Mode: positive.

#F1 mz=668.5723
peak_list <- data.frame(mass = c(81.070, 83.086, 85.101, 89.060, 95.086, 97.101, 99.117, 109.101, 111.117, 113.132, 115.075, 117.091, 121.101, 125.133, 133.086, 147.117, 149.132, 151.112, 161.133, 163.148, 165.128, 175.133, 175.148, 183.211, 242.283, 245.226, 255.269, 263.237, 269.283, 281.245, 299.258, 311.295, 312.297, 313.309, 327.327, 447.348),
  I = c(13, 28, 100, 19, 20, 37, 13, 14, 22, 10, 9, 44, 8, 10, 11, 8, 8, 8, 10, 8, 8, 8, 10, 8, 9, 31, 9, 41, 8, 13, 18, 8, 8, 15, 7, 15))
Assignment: Likely formula C36H74O9 ([M+NH4]+, ion C36H78NO9+). Likely class: Organooxygen compounds. Observed at 6.5 min.
Assigned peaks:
  81.070: C6H9+
  83.086: C6H11+
  85.101: C6H13+
  95.086: C7H11+
  97.101: C7H13+
  99.117: C7H15+
  109.101: C8H13+
  111.117: C8H15+
  113.132: C8H17+
  115.075: C6H11O2+
  117.091: C6H13O2+
  121.101: C9H13+
  125.133: C9H17+
  147.117: C11H15+
  149.132: C11H17+
  151.112: C10H15O+
  161.133: C12H17+
  163.148: C12H19+
  165.128: C11H17O+
  175.133: C9H19O3+
  175.148: C13H19+
  183.211: C13H27+
  242.283: C16H36N+
  245.226: C18H29+
  255.269: C17H35O+
  263.237: C18H31O+
  269.283: C18H37O+
  299.258: C18H35O3+
  311.295: C20H39O2+
  313.309: C20H41O2+
  327.327: C21H43O2+
Chance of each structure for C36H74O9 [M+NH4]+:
  CCCCCCCCCCCCCCCOCC(C)OCC(C)OCC(C)OCC(C)OCC(C)OCCOCCOCCO, p=0.05
  CCCCCCCCCCCCCCOCC(C)OCC(C)OCC(C)OCC(C)OCC(C)OCC(C)OCCOCCO, p=0.04
  CCCCCCCCCCCCCOCC(C)OCC(C)OCC(C)OCC(C)OCC(C)OCC(C)OCCOCCOC (in silico), p=0.03
  something else, p=0.88

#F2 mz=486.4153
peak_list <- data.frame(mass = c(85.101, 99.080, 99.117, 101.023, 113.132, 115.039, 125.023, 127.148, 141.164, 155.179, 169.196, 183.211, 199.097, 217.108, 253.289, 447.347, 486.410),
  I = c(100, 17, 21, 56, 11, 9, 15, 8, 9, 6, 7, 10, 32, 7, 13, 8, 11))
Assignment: Ion formula C28H56NO5+; adduct and structure open. Observed at 6.5 min.
Assigned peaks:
  85.101: C6H13+
  99.080: C6H11O+
  99.117: C7H15+
  101.023: C4H5O3+
  113.132: C8H17+
  115.039: C5H7O3+
  125.023: C6H5O3+
  127.148: C9H19+
  141.164: C10H21+
  155.179: C11H23+
  169.196: C12H25+
  183.211: C13H27+
  199.097: C10H15O4+
  217.108: C10H17O5+
  253.289: C18H37+
  486.410: C28H56NO5+ precursor

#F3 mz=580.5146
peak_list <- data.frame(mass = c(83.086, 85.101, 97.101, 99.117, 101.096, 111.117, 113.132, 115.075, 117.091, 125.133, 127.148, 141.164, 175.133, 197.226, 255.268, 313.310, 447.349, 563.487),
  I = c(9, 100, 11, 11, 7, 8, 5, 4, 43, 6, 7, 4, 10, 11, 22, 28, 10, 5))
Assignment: Likely formula C32H66O7 ([M+NH4]+, ion C32H70NO7+). Likely class: Organooxygen compounds. Observed at 6.6 min.
Assigned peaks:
  83.086: C6H11+
  85.101: C6H13+
  97.101: C7H13+
  99.117: C7H15+
  101.096: C6H13O+
  111.117: C8H15+
  113.132: C8H17+
  115.075: C6H11O2+
  117.091: C6H13O2+
  125.133: C9H17+
  127.148: C9H19+
  141.164: C10H21+
  175.133: C9H19O3+
  197.226: C14H29+
  255.268: C17H35O+
  313.310: C20H41O2+
  563.487: C32H67O7+
Chance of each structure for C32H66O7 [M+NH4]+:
  CCCCCCCCCCCCCCOCC(C)OCC(C)OCC(C)OCC(C)OCC(C)OCC(C)O (in silico), p=0.19
  something else, p=0.81

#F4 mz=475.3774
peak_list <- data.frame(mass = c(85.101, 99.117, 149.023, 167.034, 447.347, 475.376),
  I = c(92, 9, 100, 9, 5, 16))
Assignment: Ion formula C30H51O4+; adduct and structure open. Observed at 6.7 min.
Assigned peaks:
  85.101: C6H13+
  99.117: C7H15+
  149.023: C8H5O3+
  167.034: C8H7O4+
  447.347: C28H47O4+
  475.376: C30H51O4+ precursor

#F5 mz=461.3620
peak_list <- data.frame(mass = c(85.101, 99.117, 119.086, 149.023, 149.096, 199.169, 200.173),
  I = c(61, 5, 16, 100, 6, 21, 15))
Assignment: Ion formula C29H49O4+; adduct and structure open. Observed at 6.7 min.
Assigned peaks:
  85.101: C6H13+
  99.117: C7H15+
  119.086: C9H11+
  149.023: C8H5O3+
  149.096: C10H13O+
  199.169: C12H23O2+

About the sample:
Organism or sample type: Amycolatopsis
Mass spectrometer: Q-Exactive
Preparation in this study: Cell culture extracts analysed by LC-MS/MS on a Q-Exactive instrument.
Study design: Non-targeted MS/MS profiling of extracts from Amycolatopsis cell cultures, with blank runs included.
Method: Q-Exactive LC-MS/MS
Material: cell culture extract
Project: Amycolatopsis Extracts
